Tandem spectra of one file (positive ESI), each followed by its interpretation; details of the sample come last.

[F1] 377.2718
125.096	999 (C8H13O+)
127.112	669 (C8H15O+)
99.044	478 (C5H7O2+)
107.086	387 (C8H11+)
155.107	364 (C9H15O2+)
95.085	305 (C7H11+)
109.101	303 (C8H13+)
163.112	301 (C11H15O+)
149.096	274 (C10H13O+)
121.101	254
69.034	242 (C4H5O+)
209.117	242
81.070	239 (C6H9+)
71.049	237 (C4H7O+)
-> Formula C20H40O4S ([M+H]+), rings plus double bonds: 1. No structure assigned. RT = 4.2 min

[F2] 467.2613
467.260	999 (C23H40NaO8+ (precursor))
351.178	220 (C17H28NaO6+ (C6H12O2 lost))
265.142	169 (C13H22NaO4+)
251.125	142 (C12H20NaO4+)
409.220	106 (C20H34NaO7+ (C3H6O lost))
325.162	92 (C15H26NaO6+ (C8H14O2 lost))
449.253	78
225.110	77 (C10H18NaO4+)
309.167	64 (C15H26NaO5+ (C8H14O3 lost))
251.088	61 (C11H16NaO5+)
365.194	61 (C18H30NaO6+ (C5H10O2 lost))
93.070	56 (C7H9+)
267.120	55 (C12H20NaO5+)
223.131	53 (C11H20NaO3+)
-> C23H40NaO8+; most likely C23H40O8 as [M+Na]+. No structure assigned. RT = 4.0 min

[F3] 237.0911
237.091	999 (C16H13O2+ (precursor))
219.081	214 (C16H11O+ (H2O lost))
191.085	127 (C15H11+ (CH2O2 lost))
209.096	73 (C15H13O+ (CO lost))
151.112	20
194.072	20
181.101	19 (C14H13+ (C2O2 lost))
109.065	16
133.101	14
81.070	13
195.080	13 (C14H11O+ (C2H2O lost))
95.085	13
107.086	12
219.137	12
-> Composition C16H13O2+; not identified further. RT = 3.4 min

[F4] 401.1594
249.112	999 (C14H17O4+ (C8H8O3 lost))
151.039	712 (C8H7O3+)
123.044	625 (C7H7O2+)
221.118	339 (C13H17O3+ (C9H8O4 lost))
147.044	293 (C9H7O2+)
163.039	249 (C9H7O3+)
303.086	230 (C16H15O6+ (C6H10O lost))
165.054	172 (C9H9O3+)
383.148	166 (C22H23O6+ (H2O lost))
233.117	130 (C14H17O3+ (C8H8O4 lost))
179.034	129 (C9H7O4+)
285.074	107
165.018	94 (C8H5O4+)
183.029	90 (C8H7O5+)
-> Composition C22H25O7+; not identified further. Class: Flavonoids. RT = 3.7 min

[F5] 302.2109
149.096	999 (C10H13O+ (C9H15NO lost))
154.123	196 (C9H16NO+ (C10H12O lost))
302.211	188 (C19H28NO2+ (precursor))
131.085	145 (C10H11+ (C9H17NO2 lost))
244.170	66 (C16H22NO+ (C3H6O lost))
107.085	33
166.123	33
132.029	22
81.070	18
284.202	17
232.169	16
93.070	14
105.070	13
284.164	13
-> Tentative composition C19H28NO2+. RT = 4.5 min

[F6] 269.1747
81.070	999 (C6H9+ (C9H16O4 lost))
93.070	915 (C7H9+ (C8H16O4 lost))
67.055	735 (C5H7+)
107.085	715 (C8H11+ (C7H14O4 lost))
269.174	691 (C15H25O4+ (precursor))
149.132	653 (C11H17+ (C4H8O4 lost))
149.096	483 (C10H13O+ (C5H12O3 lost))
95.085	446 (C7H11+ (C8H14O4 lost))
79.054	402 (C6H7+ (C9H18O4 lost))
121.101	397
159.117	379 (C12H15+ (C3H10O4 lost))
165.127	361 (C11H17O+ (C4H8O3 lost))
83.086	338 (C6H11+ (C9H14O4 lost))
97.065	314 (C6H9O+ (C9H16O3 lost))
-> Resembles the [M+H-H2O]+ spectrum of Dodecanedioic acid (O=C(O)CCCCCCCCCCC(=O)O, m/z 213.1485); the precursor differs by +C3H4O. 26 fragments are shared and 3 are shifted. That gives C15H25O4+. Treat the relationship as a lead only. RT = 4.2 min

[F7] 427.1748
177.054	999 (C10H9O3+)
71.086	484 (C5H11+)
275.128	385 (C16H19O4+ (C8H8O3 lost))
99.080	365 (C6H11O+)
123.044	326 (C7H7O2+)
147.044	108 (C9H7O2+)
165.054	105 (C9H9O3+)
189.054	58 (C11H9O3+)
311.090	39
109.065	33
107.085	29
69.070	27
59.050	27
99.044	25
-> Tentative composition C24H27O7+. RT = 4.1 min

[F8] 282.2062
264.196	999 (C16H26NO2+ (H2O lost))
166.123	392 (C10H16NO+ (C6H12O2 lost))
210.149	308 (C12H20NO2+ (C4H8O lost))
154.123	161 (C9H16NO+ (C7H12O2 lost))
250.180	75 (C15H24NO2+ (CH4O lost))
111.080	41 (C7H11O+ (C9H17NO2 lost))
194.117	30
95.085	27
138.128	26
93.070	21
81.070	15
208.132	15
282.205	14 (C16H28NO3+ (precursor))
222.150	13
-> C16H28NO3+; most likely C16H27NO3 as [M+H]+. No structure assigned. Class: Azaspirodecane derivatives. RT = 4.5 min

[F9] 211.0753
211.075	999 (C14H11O2+ (precursor))
183.080	248 (C13H11O+ (CO lost))
149.060	138
105.034	126 (C7H5O+ (C7H6O lost))
155.086	125 (C12H11+ (C2O2 lost))
165.070	119 (C13H9+ (CH2O2 lost))
57.034	69 (C3H5O+ (C11H6O lost))
99.044	67
193.065	61 (C14H9O+ (H2O lost))
153.070	60 (C12H9+ (C2H2O2 lost))
168.057	45 (C12H8O+•)
181.065	43 (C13H9O+ (CH2O lost))
95.086	37
109.065	35
-> Composition C14H11O2+; not identified further. RT = 3.4 min

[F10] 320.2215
149.096	999 (C10H13O+ (C9H17NO2 lost))
192.138	588 (C12H18NO+ (C7H12O2 lost))
154.123	561 (C9H16NO+ (C10H14O2 lost))
85.065	550 (C5H9O+)
320.222	412 (C19H30NO3+ (precursor))
302.211	297 (C19H28NO2+ (H2O lost))
167.107	107 (C10H15O2+ (C9H15NO lost))
131.085	91 (C10H11+ (C9H19NO3 lost))
166.123	86 (C10H16NO+ (C9H14O2 lost))
121.101	74
107.085	56 (C8H11+)
180.138	55 (C11H18NO+ (C8H12O2 lost))
139.112	42 (C9H15O+ (C10H15NO2 lost))
244.169	36
-> Composition C19H30NO3+; not identified further. RT = 4.5 min

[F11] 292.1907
292.192	999 (C17H26NO3+ (precursor))
133.065	619 (C9H9O+ (C8H17NO2 lost))
147.080	205 (C10H11O+ (C7H15NO2 lost))
136.062	160
274.180	108 (C17H24NO2+ (H2O lost))
149.060	96 (C9H9O2+ (C8H17NO lost))
121.065	75 (C8H9O+ (C9H17NO2 lost))
150.091	71 (C9H12NO+ (C8H14O2 lost))
148.076	49 (C9H10NO+ (C8H16O2 lost))
159.080	48 (C11H11O+ (C6H15NO2 lost))
239.143	45 (C17H19O+ (2 H2O + NH3 lost))
161.096	40 (C11H13O+ (C6H13NO2 lost))
257.154	40 (C17H21O2+ (H2O + NH3 lost))
138.091	37 (C8H12NO+ (C9H14O2 lost))
-> Composition C17H26NO3+; not identified further. RT = 3.1 min

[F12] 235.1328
133.101	999 (C10H13+ (C4H6O3 lost))
175.112	979 (C12H15O+ (C2H4O2 lost))
235.133	833 (C14H19O3+ (precursor))
105.070	742 (C8H9+ (C6H10O3 lost))
142.078	561 (C11H10+•)
131.086	534 (C10H11+ (C4H8O3 lost))
119.086	485 (C9H11+ (C5H8O3 lost))
91.054	459 (C7H7+ (C7H12O3 lost))
129.070	393 (C10H9+ (C4H10O3 lost))
117.070	329 (C9H9+ (C5H10O3 lost))
157.101	310 (C12H13+ (C2H6O3 lost))
93.070	261 (C7H9+ (C7H10O3 lost))
147.117	261 (C11H15+ (C3H4O3 lost))
95.085	254 (C7H11+ (C7H8O3 lost))
-> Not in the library, but it fragments like Eremofortin B (CC(C)=C1CC2(C)C(=CC1=O)C1OC1C(O)C2C) offset by -14.0157 = -CH2. 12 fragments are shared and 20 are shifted. Ion C14H19O3+, neutral C14H18O3. The scaffold is a hypothesis. RT = 4.5 min

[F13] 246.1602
246.161	999 (C14H20N3O+ (precursor))
95.060	491 (C5H7N2+ (C9H13NO lost))
228.150	181 (C14H18N3+ (H2O lost))
152.107	179 (C9H14NO+ (C5H6N2 lost))
177.090	102 (C9H11N3O+•)
218.165	28 (C13H20N3+ (CO lost))
164.107	25 (C10H14NO+ (C4H6N2 lost))
146.096	20 (C10H12N+ (C4H8N2O lost))
110.060	10
68.050	10
134.096	10
96.044	9
94.052	9
83.061	7
-> Composition C14H20N3O+; not identified further. RT = 3.0 min

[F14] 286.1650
154.123	999 (C9H16NO+ (C5H8O4 lost))
166.123	490 (C10H16NO+ (C4H8O4 lost))
250.144	478 (C14H20NO3+ (2 H2O lost))
286.163	205 (C14H24NO5+ (precursor))
196.133	153 (C11H18NO2+ (C3H6O3 lost))
97.029	134 (C5H5O2+ (C9H19NO3 lost))
220.134	95 (C13H18NO2+ (CH6O3 lost))
268.155	81
238.144	59 (C13H20NO3+ (CH4O2 lost))
232.134	55
269.117	31
115.039	31
69.034	30
204.138	30
-> C14H24NO5+; most likely C14H23NO5 as [M+H]+. No structure assigned. RT = 3.1 min

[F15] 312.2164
208.133	999 (C12H18NO2+ (C5H12O2 lost))
210.149	723 (C12H20NO2+ (C5H10O2 lost))
226.144	696 (C12H20NO3+ (C5H10O lost))
166.123	602 (C10H16NO+ (C7H14O3 lost))
294.207	377 (C17H28NO3+ (H2O lost))
154.123	281 (C9H16NO+ (C8H14O3 lost))
196.133	209 (C11H18NO2+ (C6H12O2 lost))
312.218	132 (C17H30NO4+ (precursor))
276.198	92
95.086	68 (C7H11+)
138.128	56 (C9H16N+ (C8H14O4 lost))
85.065	52 (C5H9O+)
57.070	50 (C4H9+)
123.080	49 (C8H11O+ (C9H19NO3 lost))
-> Composition C17H30NO4+; not identified further. RT = 4.6 min

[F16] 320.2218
149.096	999 (C10H13O+ (C9H17NO2 lost))
192.138	488 (C12H18NO+ (C7H12O2 lost))
302.211	337 (C19H28NO2+ (H2O lost))
154.123	249 (C9H16NO+ (C10H14O2 lost))
320.222	245 (C19H30NO3+ (precursor))
131.085	83 (C10H11+ (C9H19NO3 lost))
167.106	52 (C10H15O2+ (C9H15NO lost))
204.071	49
166.123	42 (C10H16NO+ (C9H14O2 lost))
180.138	41 (C11H18NO+ (C8H12O2 lost))
244.169	41 (C16H22NO+ (C3H8O2 lost))
85.065	34
107.085	33
203.068	25
-> Composition C19H30NO3+; not identified further. RT = 4.0 min

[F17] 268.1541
166.123	999 (C10H16NO+ (C4H6O3 lost))
250.144	858 (C14H20NO3+ (H2O lost))
154.123	423 (C9H16NO+ (C5H6O3 lost))
268.155	267 (C14H22NO4+ (precursor))
97.028	198 (C5H5O2+ (C9H17NO2 lost))
232.133	72 (C14H18NO2+ (2 H2O lost))
138.128	51 (C9H16N+ (C5H6O4 lost))
210.121	36
204.138	14
222.149	13
208.133	13
137.096	12
55.018	11
-> C14H22NO4+; most likely C14H21NO4 as [M+H]+. No structure assigned. RT = 3.1 min

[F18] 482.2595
153.127	999 (C10H17O+)
115.039	211 (C5H7O3+)
135.117	190 (C10H15+)
133.050	179 (C5H9O4+)
97.029	138 (C5H5O2+)
87.044	104 (C4H7O2+)
93.070	89 (C7H9+)
71.049	84 (C4H7O+)
85.028	63 (C4H5O2+)
81.070	62 (C6H9+)
107.086	52 (C8H11+)
69.034	39
259.082	33
184.073	30
-> C21H40NO11+; most likely C21H36O11 as [M+NH4]+. No structure assigned. RT = 3.1 min.
Ranked candidates for C21H36O11 [M+NH4]+: 0.13 C=CC1(C)CCC(C(C)(C)OC2OC(COC3OCC(O)(CO)C3O)C(O)C(O)C2O)O1; 0.04 CC1(C)C2CCC(O)(COC3OC(COC4OCC(O)(CO)C4O)C(O)C(O)C3O)C1C2; 0.04 CC1(C)OC2(C)CCC1CC2OC1OC(COC2OCC(O)(CO)C2O)C(O)C(O)C1O; 0.04 Linalool oxide D 3-[apiosyl-(1->6)-glucoside], C=CC1(C)CCC(OC2OC(COC3OCC(O)(CO)C3O)C(O)C(O)C2O)C(C)(C)O1; 0.75 not listed

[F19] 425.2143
425.214	999 (C20H34NaO8+ (precursor))
209.078	878 (C9H14NaO4+)
351.214	603 (C18H32NaO5+ (C2H2O3 lost))
265.104	143 (C12H18NaO5+ (C8H16O3 lost))
125.096	128 (C8H13O+)
217.144	127 (C11H21O4+)
107.086	113 (C8H11+)
85.065	110 (C5H9O+)
97.101	94 (C7H13+)
59.050	76 (C3H7O+)
81.070	70 (C6H9+)
123.043	68
123.080	64 (C8H11O+)
99.044	63 (C5H7O2+)
-> C20H34NaO8+; most likely C20H34O8 as [M+Na]+. No structure assigned. RT = 4.1 min

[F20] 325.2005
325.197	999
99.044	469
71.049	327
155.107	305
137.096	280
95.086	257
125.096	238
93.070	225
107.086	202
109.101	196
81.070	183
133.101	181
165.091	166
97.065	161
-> No annotation. RT = 4.5 min

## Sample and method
Source given for the study: environmental samples
Mass spectrometer: Q Exactive
Method: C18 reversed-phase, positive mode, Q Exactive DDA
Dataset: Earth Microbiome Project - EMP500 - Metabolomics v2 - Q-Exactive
